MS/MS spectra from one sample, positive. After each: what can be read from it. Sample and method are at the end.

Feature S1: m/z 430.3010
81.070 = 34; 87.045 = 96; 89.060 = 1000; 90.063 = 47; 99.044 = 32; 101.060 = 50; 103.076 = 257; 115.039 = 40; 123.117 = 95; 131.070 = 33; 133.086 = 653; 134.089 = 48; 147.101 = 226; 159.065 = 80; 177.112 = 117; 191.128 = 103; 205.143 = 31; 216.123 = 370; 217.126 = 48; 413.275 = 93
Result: Composition C19H44NO9+; not identified further. Class: Organooxygen compounds. Observed at 2.6 min.
Assigned peaks: m/z 87.045 C4H7O2+; m/z 89.060 C4H9O2+; m/z 101.060 C5H9O2+; m/z 103.076 C5H11O2+; m/z 115.039 C5H7O3+; m/z 123.117 C9H15+; m/z 147.101 C7H15O3+; m/z 159.065 C7H11O4+; m/z 191.128 C9H19O4+; m/z 216.123 C10H18NO4+; m/z 413.275 C19H41O9+ loss of NH3

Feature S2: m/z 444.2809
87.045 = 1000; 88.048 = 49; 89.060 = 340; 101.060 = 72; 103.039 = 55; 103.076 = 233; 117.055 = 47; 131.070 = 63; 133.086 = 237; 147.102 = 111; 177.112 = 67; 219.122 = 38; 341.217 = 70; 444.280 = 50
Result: C19H42NO10+; most likely C19H38O10 as [M+NH4]+. No structure assigned. Observed at 2.7 min.
Assigned peaks: m/z 87.045 C4H7O2+; m/z 89.060 C4H9O2+; m/z 101.060 C5H9O2+; m/z 103.039 C4H7O3+; m/z 103.076 C5H11O2+; m/z 117.055 C5H9O3+; m/z 131.070 C6H11O3+; m/z 147.102 C7H15O3+; m/z 341.217 C15H33O8+; m/z 444.280 C19H42NO10+ (precursor)
Candidates for C19H38O10 [M+NH4]+, with the chance of each: COCCOCCOCCOCCOCCOCCOCCOCCC(=O)OC, p=32%; something else, p=68%

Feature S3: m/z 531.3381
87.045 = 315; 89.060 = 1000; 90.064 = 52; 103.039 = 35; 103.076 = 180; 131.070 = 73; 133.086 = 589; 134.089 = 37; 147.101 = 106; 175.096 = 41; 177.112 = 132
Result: Composition C24H51O12+; not identified further. Class: Organooxygen compounds. Observed at 2.7 min.
Assigned peaks: m/z 87.045 C4H7O2+; m/z 89.060 C4H9O2+; m/z 103.076 C5H11O2+; m/z 131.070 C6H11O3+; m/z 147.101 C7H15O3+; m/z 175.096 C8H15O4+

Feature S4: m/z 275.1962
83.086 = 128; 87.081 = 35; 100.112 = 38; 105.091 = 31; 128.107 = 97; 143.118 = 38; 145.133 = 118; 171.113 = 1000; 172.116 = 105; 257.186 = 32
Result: C13H27N2O4+; most likely C13H26N2O4 as [M+H]+. No structure assigned. Class: Carboxylic acids and derivatives. Observed at 2.7 min.
Assigned peaks: m/z 83.086 C6H11+; m/z 128.107 C7H14NO+; m/z 145.133 C7H17N2O+; m/z 171.113 C8H15N2O2+
Candidates for C13H26N2O4 [M+H]+, with the chance of each: CC(C)(CO)COC(=O)NCCCCCCNC=O (in silico), p=19%; something else, p=81%

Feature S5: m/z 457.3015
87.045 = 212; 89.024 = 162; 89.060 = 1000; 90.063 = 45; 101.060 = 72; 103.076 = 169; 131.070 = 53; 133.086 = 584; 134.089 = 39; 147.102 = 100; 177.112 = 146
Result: Composition C21H45O10+; not identified further. Class: Organooxygen compounds. Observed at 2.8 min.
Assigned peaks: m/z 87.045 C4H7O2+; m/z 89.024 C3H5O3+; m/z 89.060 C4H9O2+; m/z 101.060 C5H9O2+; m/z 103.076 C5H11O2+; m/z 131.070 C6H11O3+; m/z 147.102 C7H15O3+

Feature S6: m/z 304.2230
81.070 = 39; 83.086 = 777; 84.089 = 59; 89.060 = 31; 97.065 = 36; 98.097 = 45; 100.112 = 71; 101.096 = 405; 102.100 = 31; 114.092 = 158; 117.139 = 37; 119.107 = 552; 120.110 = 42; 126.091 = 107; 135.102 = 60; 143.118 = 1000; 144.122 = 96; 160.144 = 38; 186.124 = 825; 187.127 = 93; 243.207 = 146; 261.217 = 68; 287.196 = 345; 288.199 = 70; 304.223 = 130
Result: C14H30N3O4+; most likely C14H29N3O4 as [M+H]+. No structure assigned. Observed at 2.8 min.
Assigned peaks: m/z 83.086 C6H11+; m/z 98.097 C6H12N+; m/z 100.112 C6H14N+; m/z 101.096 C6H13O+; m/z 114.092 C6H12NO+; m/z 119.107 C6H15O2+; m/z 126.091 C7H12NO+; m/z 135.102 C6H15O3+; m/z 143.118 C7H15N2O+; m/z 186.124 C8H16N3O2+; m/z 243.207 C13H27N2O2+ loss of CH3NO2; m/z 261.217 C13H29N2O3+ loss of HNCO; m/z 287.196 C14H27N2O4+ loss of NH3; m/z 304.223 C14H30N3O4+ (precursor)

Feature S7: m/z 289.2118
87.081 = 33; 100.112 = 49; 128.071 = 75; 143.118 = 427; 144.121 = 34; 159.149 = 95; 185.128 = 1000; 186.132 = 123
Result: C14H29N2O4+; most likely C14H28N2O4 as [M+H]+. No structure assigned. Class: Carboxylic acids and derivatives. Observed at 2.8 min.
Assigned peaks: m/z 100.112 C6H14N+; m/z 128.071 C6H10NO2+; m/z 143.118 C7H15N2O+; m/z 159.149 C8H19N2O+; m/z 185.128 C9H17N2O2+
Candidates for C14H28N2O4 [M+H]+, with the chance of each: CCCCCNC(=O)CCNC(=O)C(O)C(C)(C)CO, p=8%; 2-ethoxyethyl N-[5-(propanoylamino)hexyl]carbamate, CCOCCOC(=O)NCCCCC(C)NC(=O)CC, p=4%; something else, p=88%

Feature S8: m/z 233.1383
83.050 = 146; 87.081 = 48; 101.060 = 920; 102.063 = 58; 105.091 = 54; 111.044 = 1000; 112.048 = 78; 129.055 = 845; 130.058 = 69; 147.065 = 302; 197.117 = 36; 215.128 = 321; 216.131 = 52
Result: C11H21O5+; most likely C11H20O5 as [M+H]+. No structure assigned. Class: Hydroxy acids and derivatives. Observed at 2.8 min.
Assigned peaks: m/z 83.050 C5H7O+; m/z 87.081 C5H11O+; m/z 101.060 C5H9O2+; m/z 105.091 C5H13O2+; m/z 111.044 C6H7O2+; m/z 129.055 C6H9O3+; m/z 147.065 C6H11O4+ loss of C5H10O; m/z 215.128 C11H19O4+ loss of H2O
Candidates for C11H20O5 [M+H]+, with the chance of each: neopentyl glycol adipate, CC(C)(CO)COC(=O)CCCCC(=O)O, p=44%; 6-(3-hydroxypentoxy)-6-oxohexanoic acid, CCC(O)CCOC(=O)CCCCC(=O)O, p=4%; something else, p=52%

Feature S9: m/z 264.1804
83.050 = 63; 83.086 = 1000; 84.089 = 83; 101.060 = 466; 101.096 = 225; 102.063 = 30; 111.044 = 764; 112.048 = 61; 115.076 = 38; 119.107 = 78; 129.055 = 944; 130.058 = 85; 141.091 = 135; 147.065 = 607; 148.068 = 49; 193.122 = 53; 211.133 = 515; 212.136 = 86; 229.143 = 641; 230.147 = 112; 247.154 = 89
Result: C12H26NO5+; most likely C12H22O5 as [M+NH4]+. No structure assigned. Observed at 3.0 min.
Assigned peaks: m/z 83.050 C5H7O+; m/z 83.086 C6H11+; m/z 101.060 C5H9O2+; m/z 101.096 C6H13O+; m/z 111.044 C6H7O2+; m/z 119.107 C6H15O2+; m/z 129.055 C6H9O3+; m/z 141.091 C8H13O2+; m/z 147.065 C6H11O4+; m/z 193.122 C12H17O2+ loss of H9NO3; m/z 211.133 C12H19O3+ loss of 2 H2O + NH3; m/z 229.143 C12H21O4+ loss of H2O + NH3; m/z 247.154 C12H23O5+ loss of NH3

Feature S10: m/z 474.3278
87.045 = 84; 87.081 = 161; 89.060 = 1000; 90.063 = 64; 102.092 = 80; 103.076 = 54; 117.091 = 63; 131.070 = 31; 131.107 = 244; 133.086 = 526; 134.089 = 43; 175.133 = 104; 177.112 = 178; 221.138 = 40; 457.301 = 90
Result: Composition C21H48NO10+; not identified further. Class: Organooxygen compounds. Observed at 3.0 min.
Assigned peaks: m/z 87.045 C4H7O2+; m/z 87.081 C5H11O+; m/z 89.060 C4H9O2+; m/z 103.076 C5H11O2+; m/z 117.091 C6H13O2+; m/z 131.107 C7H15O2+; m/z 175.133 C9H19O3+; m/z 221.138 C10H21O5+; m/z 457.301 C21H45O10+ loss of NH3

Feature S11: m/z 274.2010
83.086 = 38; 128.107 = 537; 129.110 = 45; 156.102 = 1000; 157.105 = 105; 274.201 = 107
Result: Composition C14H28NO4+; not identified further. Observed at 3.0 min.
Assigned peaks: m/z 128.107 C7H14NO+; m/z 156.102 C8H14NO2+; m/z 274.201 C14H28NO4+ (precursor)

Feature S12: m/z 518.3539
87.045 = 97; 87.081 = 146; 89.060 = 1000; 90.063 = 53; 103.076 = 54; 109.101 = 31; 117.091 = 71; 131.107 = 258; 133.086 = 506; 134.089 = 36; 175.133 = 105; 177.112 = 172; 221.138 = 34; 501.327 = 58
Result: C23H52NO11+; most likely C23H48O11 as [M+NH4]+. No structure assigned. Observed at 3.1 min.
Assigned peaks: m/z 87.045 C4H7O2+; m/z 87.081 C5H11O+; m/z 89.060 C4H9O2+; m/z 103.076 C5H11O2+; m/z 117.091 C6H13O2+; m/z 131.107 C7H15O2+; m/z 175.133 C9H19O3+; m/z 501.327 C23H49O11+ loss of NH3
Candidates for C23H48O11 [M+NH4]+, with the chance of each: CCCOCCOCCOCCOCCOCCOCCOCCOCCOCCOCCO, p=22%; CC(C)OCCOCCOCCOCCOCCOCCOCCOCCOCCOCCO, p=18%; something else, p=60%

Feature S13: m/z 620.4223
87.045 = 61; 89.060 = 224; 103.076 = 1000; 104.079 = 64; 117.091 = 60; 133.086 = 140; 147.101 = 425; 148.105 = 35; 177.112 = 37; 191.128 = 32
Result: C28H62NO13+; most likely C28H58O13 as [M+NH4]+. No structure assigned. Observed at 3.2 min.
Assigned peaks: m/z 87.045 C4H7O2+; m/z 89.060 C4H9O2+; m/z 103.076 C5H11O2+; m/z 117.091 C6H13O2+; m/z 147.101 C7H15O3+
Candidates for C28H58O13 [M+NH4]+, with the chance of each: CCCOCCOCCOCCOCCOCCOCCOCCOCCOCCOCCOCCOCCOC, p=30%; COCCOCCOCCOCCOCCOCCOCCOCCOCCOCCOCCOCCOC(C)C, p=30%; something else, p=40%

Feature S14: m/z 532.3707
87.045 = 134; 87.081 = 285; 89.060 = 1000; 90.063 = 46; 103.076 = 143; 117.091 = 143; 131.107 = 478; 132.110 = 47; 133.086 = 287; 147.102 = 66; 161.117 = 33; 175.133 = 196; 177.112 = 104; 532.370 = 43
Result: C24H54NO11+; most likely C24H50O11 as [M+NH4]+. No structure assigned. Class: Organooxygen compounds. Observed at 3.3 min.
Assigned peaks: m/z 87.045 C4H7O2+; m/z 87.081 C5H11O+; m/z 89.060 C4H9O2+; m/z 103.076 C5H11O2+; m/z 117.091 C6H13O2+; m/z 131.107 C7H15O2+; m/z 147.102 C7H15O3+; m/z 175.133 C9H19O3+; m/z 532.370 C24H54NO11+ (precursor)
Candidates for C24H50O11 [M+NH4]+, with the chance of each: CCCOCCOCCOCCOCCOCCOCCOCCOCCOCCOCCOC, p=30%; COCCOCCOCCOCCOCCOCCOCCOCCOCCOCCOC(C)C, p=27%; something else, p=43%

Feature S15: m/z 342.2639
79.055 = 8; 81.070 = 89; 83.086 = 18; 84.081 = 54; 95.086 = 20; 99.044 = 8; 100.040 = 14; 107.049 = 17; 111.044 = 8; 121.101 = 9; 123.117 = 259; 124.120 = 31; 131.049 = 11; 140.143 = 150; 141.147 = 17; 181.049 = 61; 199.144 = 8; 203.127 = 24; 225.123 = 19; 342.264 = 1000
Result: Composition C19H36NO4+; not identified further. Class: Fatty Acyls. Observed at 3.3 min.
Assigned peaks: m/z 81.070 C6H9+; m/z 83.086 C6H11+; m/z 84.081 C5H10N+; m/z 95.086 C7H11+; m/z 100.040 C4H6NO2+; m/z 107.049 C7H7O+; m/z 123.117 C9H15+; m/z 131.049 C9H7O+; m/z 140.143 C9H18N+; m/z 203.127 C10H19O4+; m/z 342.264 C19H36NO4+ (precursor)

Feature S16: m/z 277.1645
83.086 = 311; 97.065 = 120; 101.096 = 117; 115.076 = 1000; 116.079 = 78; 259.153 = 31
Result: C13H25O6+; most likely C13H24O6 as [M+H]+. No structure assigned. Observed at 3.4 min.
Assigned peaks: m/z 83.086 C6H11+; m/z 97.065 C6H9O+; m/z 101.096 C6H13O+; m/z 115.076 C6H11O2+

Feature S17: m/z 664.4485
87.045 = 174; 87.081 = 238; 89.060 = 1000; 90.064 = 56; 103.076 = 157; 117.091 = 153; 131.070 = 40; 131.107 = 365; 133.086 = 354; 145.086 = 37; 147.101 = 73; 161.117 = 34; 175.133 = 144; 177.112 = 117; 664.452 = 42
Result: C30H66NO14+; most likely C30H62O14 as [M+NH4]+. No structure assigned. Observed at 3.4 min.
Assigned peaks: m/z 87.045 C4H7O2+; m/z 87.081 C5H11O+; m/z 89.060 C4H9O2+; m/z 103.076 C5H11O2+; m/z 117.091 C6H13O2+; m/z 131.070 C6H11O3+; m/z 131.107 C7H15O2+; m/z 147.101 C7H15O3+; m/z 175.133 C9H19O3+; m/z 664.452 C30H66NO14+ (precursor)

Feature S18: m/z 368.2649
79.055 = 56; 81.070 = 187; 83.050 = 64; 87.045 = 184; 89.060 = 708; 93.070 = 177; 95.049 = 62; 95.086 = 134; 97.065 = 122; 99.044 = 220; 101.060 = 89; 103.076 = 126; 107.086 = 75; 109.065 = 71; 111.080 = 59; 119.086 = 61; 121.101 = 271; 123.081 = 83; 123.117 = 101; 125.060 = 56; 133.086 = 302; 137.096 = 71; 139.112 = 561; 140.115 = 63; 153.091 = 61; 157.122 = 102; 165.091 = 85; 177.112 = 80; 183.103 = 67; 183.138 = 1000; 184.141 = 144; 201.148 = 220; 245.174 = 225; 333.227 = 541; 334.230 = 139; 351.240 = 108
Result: C17H38NO7+; most likely C17H34O7 as [M+NH4]+. No structure assigned. Observed at 3.4 min.
Assigned peaks: m/z 79.055 C6H7+; m/z 81.070 C6H9+; m/z 83.050 C5H7O+; m/z 87.045 C4H7O2+; m/z 89.060 C4H9O2+; m/z 93.070 C7H9+; m/z 95.049 C6H7O+; m/z 95.086 C7H11+; m/z 97.065 C6H9O+; m/z 99.044 C5H7O2+; m/z 101.060 C5H9O2+; m/z 103.076 C5H11O2+; m/z 107.086 C8H11+; m/z 109.065 C7H9O+; m/z 111.080 C7H11O+; m/z 119.086 C9H11+; m/z 121.101 C9H13+; m/z 123.081 C8H11O+; m/z 123.117 C9H15+; m/z 125.060 C7H9O2+; m/z 137.096 C9H13O+; m/z 139.112 C9H15O+; m/z 153.091 C9H13O2+; m/z 157.122 C9H17O2+; m/z 165.091 C10H13O2+; m/z 183.138 C11H19O2+; m/z 201.148 C11H21O3+; m/z 333.227 C17H33O6+ loss of H2O + NH3

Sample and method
Listed for the study as a whole: Homo sapiens, environmental samples
Instrument: Orbitrap (Q-Exactive)
Study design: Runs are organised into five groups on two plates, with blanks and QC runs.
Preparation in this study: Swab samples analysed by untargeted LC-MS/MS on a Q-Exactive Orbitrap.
Sample: material: swab
